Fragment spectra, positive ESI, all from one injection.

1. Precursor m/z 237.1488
• Peak: 109.0645 / 1.00 C7H9O+
• Peak: 159.1167 / 0.98 C12H15+ (C2H6O3 lost)
• Peak: 93.0695 / 0.67 C7H9+
• Peak: 121.0645 / 0.63 C8H9O+
• Peak: 135.0802 / 0.59 C9H11O+
• Peak: 163.0754 / 0.55 C10H11O2+ (C4H10O lost)
• Peak: 85.0280 / 0.53
• Peak: 137.0596 / 0.50 C8H9O2+
• Peak: 107.0852 / 0.39 C8H11+
• Peak: 95.0488 / 0.36 C6H7O+
• Peak: 131.0853 / 0.35 C10H11+
• Peak: 83.0488 / 0.34 C5H7O+
• Peak: 81.0695 / 0.34 C6H9+
• Peak: 105.0695 / 0.34 C8H9+
• Peak: 181.0859 / 0.31 C10H13O3+ (C4H8 lost)
• Peak: 99.0437 / 0.29 C5H7O2+
• Peak: 144.0934 / 0.29
• Peak: 57.0696 / 0.27 C4H9+
• Peak: 119.0853 / 0.26 C9H11+
• Peak: 91.0539 / 0.26 C7H7+
• Peak: 151.0753 / 0.25 C9H11O2+ (C5H10O lost)
• Peak: 139.0752 / 0.23 C8H11O2+ (C6H10O lost)
-> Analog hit: Jasmonic acid | CCC=CCC1C(=O)CCC1CC(=O)O | [M+H]+ | delta +26.0157 | +C2H2. (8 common, 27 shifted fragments) So [M+H]+ of C14H20O3. Treat the relationship as a lead only. Retention time: 404 s.

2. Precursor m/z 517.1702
• Peak: 153.0545 / 1.00 C8H9O3+
• Peak: 173.0598 / 0.79 C11H9O2+
• Peak: 147.0440 / 0.44 C9H7O2+
• Peak: 164.0832 / 0.31 C10H12O2+•
• Peak: 185.0597 / 0.22 C12H9O2+
• Peak: 265.0859 / 0.13 C17H13O3+
• Peak: 293.0814 / 0.13
• Peak: 179.0704 / 0.11 C10H11O3+
• Peak: 325.1067 / 0.09 C19H17O5+
• Peak: 119.0490 / 0.09 C8H7O+
• Peak: 275.0705 / 0.07 C18H11O3+
• Peak: 159.0438 / 0.07 C10H7O2+
• Peak: 307.0963 / 0.06 C19H15O4+
• Peak: 247.0753 / 0.05 C17H11O2+
• Peak: 264.0419 / 0.04
• Peak: 151.0752 / 0.04 C9H11O2+
• Peak: 137.0594 / 0.04 C8H9O2+
• Peak: 187.0751 / 0.04 C12H11O2+
• Peak: 268.0731 / 0.04
• Peak: 265.0513 / 0.04
• Peak: 279.1019 / 0.04
• Peak: 157.0646 / 0.04
-> Ion formula probably C26H29O11+. Estimated probability 0.76. Retention time: 404 s.

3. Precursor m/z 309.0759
• Peak: 147.0439 / 1.00 C9H7O2+
• Peak: 135.0439 / 0.33 C8H7O2+
• Peak: 163.0389 / 0.32 C9H7O3+
• Peak: 148.0518 / 0.28 C9H8O2+•
• Peak: 117.0332 / 0.15 C8H5O+
• Peak: 136.0516 / 0.12 C8H8O2+•
• Peak: 123.0438 / 0.11 C7H7O2+
• Peak: 119.0489 / 0.11 C8H7O+
• Peak: 145.0283 / 0.11 C9H5O2+
• Peak: 89.0384 / 0.08 C7H5+
• Peak: 91.0539 / 0.07 C7H7+
• Peak: 59.0490 / 0.07
• Peak: 263.0702 / 0.07 C17H11O3+ (CH2O2 lost)
• Peak: 130.0412 / 0.07
• Peak: 235.0748 / 0.06 C16H11O2+ (C2H2O3 lost)
• Peak: 107.0489 / 0.06 C7H7O+
• Peak: 137.0235 / 0.06 C7H5O3+
• Peak: 207.0803 / 0.05 C15H11O+
• Peak: 103.0542 / 0.04 C8H7+
• Peak: 131.0489 / 0.04
• Peak: 249.0896 / 0.04
• Peak: 146.0363 / 0.04
-> The ion is C18H13O5+. May be an in-source fragment. Estimated probability 1.00. Retention time: 408 s.

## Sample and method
Species: Piper
Acquired on: Orbitrap ID-X
Preparation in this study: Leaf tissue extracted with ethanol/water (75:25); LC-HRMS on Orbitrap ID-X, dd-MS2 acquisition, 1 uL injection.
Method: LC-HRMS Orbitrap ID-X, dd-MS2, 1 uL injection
Material: leaf
Extract: ethanol/water 75:25
Title: Piper Plants LC-HRMS Screening
Keywords: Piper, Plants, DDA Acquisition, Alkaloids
